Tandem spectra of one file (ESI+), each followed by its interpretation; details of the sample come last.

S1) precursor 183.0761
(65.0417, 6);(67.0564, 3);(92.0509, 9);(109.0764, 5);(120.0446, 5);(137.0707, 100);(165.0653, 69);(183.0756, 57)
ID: Fragment formulas: 165.0653 C8H9N2O2+, 137.0707 C7H9N2O+. Ion C8H11N2O3+, likely [M+H]+ of C8H10N2O3; structure open. (p = 0.95). Observed at 20 s.

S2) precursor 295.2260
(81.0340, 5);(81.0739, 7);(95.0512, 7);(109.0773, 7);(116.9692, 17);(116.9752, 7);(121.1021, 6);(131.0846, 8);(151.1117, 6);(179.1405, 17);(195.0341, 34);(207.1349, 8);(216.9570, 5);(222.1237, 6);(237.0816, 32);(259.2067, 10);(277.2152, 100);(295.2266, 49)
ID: Fragment formulas: 277.2152 C18H29O2+, 259.2067 C18H27O+, 121.1021 C9H13+. The ion is C18H31O3+. (p = 0.99). Observed at 45 s.

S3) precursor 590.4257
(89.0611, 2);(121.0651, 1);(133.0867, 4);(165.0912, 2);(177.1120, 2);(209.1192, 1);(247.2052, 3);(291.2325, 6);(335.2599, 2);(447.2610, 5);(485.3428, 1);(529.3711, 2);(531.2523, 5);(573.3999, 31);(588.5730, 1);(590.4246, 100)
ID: Main product ions: 573.3999 C31H57O9+, 529.3711 C29H53O8+, 447.2610 C22H39O9+, 291.2325 C19H31O2+, 247.2052 C17H27O+, 165.0912 C10H13O2+. Ion C31H60NO9+, likely [M+NH4]+ of C31H56O9; structure open. Class: Phenol ethers. (p = 0.94). Observed at 89 s.
Ranked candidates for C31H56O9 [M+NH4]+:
  CCCCCCCCCc1ccc(OCCOCCOCCOCCOCCOCCOCCOCCO)cc1, p=0.43
  CCCCCCC(C)(C)c1ccc(OCCOCCOCCOCCOCCOCCOCCOCCO)cc1, p=0.11
  CCCCC(CCCC)c1ccc(OCCOCCOCCOCCOCCOCCOCCOCCO)cc1, p=0.04
  CCC(C)CCC(CC)c1ccc(OCCOCCOCCOCCOCCOCCOCCOCCO)cc1, p=0.04
  something else, p=0.38

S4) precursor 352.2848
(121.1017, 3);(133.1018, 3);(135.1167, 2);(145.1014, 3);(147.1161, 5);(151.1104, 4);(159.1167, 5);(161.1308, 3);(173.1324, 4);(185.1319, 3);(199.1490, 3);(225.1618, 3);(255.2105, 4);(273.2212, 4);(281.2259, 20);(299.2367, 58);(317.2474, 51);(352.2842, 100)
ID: Main product ions: 317.2474 C21H33O2+, 299.2367 C21H31O+, 281.2259 C21H29+, 159.1167 C12H15+. The ion is C21H38NO3+. Class: Steroids and steroid derivatives. (p = 1.00). Observed at 53 s.

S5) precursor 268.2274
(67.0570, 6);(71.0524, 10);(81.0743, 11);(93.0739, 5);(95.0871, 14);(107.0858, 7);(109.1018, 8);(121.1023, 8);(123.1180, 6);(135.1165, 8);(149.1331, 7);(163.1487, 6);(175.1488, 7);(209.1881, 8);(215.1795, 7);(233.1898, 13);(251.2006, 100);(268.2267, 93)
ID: Peaks explained: 251.2006 C16H27O2+, 233.1898 C16H25O+, 135.1165 C10H15+, 121.1023 C9H13+. The ion is C16H30NO2+. (p = 0.98). Observed at 35 s.

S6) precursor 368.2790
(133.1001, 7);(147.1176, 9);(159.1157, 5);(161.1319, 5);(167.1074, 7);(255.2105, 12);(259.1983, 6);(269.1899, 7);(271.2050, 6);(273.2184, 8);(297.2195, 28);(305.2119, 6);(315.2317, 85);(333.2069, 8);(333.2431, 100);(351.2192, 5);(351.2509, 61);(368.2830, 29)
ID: Fragments: 333.2431 C21H33O3+, 315.2317 C21H31O2+, 255.2105 C19H27+. Ion C21H38NO4+, likely [M+NH4]+ of C21H34O4; structure open. Class: Steroids and steroid derivatives. (p = 0.96). Observed at 28 s.
Ranked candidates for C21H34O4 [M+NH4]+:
  Pregnanetriolone, CC(O)C1(O)CCC2C3CCC4CC(O)CCC4(C)C3C(=O)CC21C, p=0.30
  Tetrahydrocorticosterone, CC12CC(O)C3C(CCC4CC(O)CCC43C)C1CCC2C(=O)CO, p=0.30
  something else, p=0.40

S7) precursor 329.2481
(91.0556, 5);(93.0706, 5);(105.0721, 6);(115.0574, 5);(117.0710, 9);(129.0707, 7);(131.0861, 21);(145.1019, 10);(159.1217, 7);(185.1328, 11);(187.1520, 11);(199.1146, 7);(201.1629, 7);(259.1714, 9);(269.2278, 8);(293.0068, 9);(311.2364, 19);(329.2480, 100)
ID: Fragment formulas: 311.2364 C22H31O+, 185.1328 C14H17+, 131.0861 C10H11+. The ion is C22H33O2+. (p = 1.00). Observed at 53 s.

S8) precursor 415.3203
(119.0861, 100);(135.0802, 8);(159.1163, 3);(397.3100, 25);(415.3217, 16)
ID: Main product ions: 397.3100 C27H41O2+, 135.0802 C9H11O+, 119.0861 C9H11+. The ion is C27H43O3+. Class: Steroids and steroid derivatives. (p = 1.00). Observed at 43 s.

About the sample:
Species named by the depositors: Homo sapiens/Rattus norvegicus
Method: QTOF positive mode
Title: Metabolomics Workbench ST000661 - GNPS - CHOICE clinical weight loss study
MassIVE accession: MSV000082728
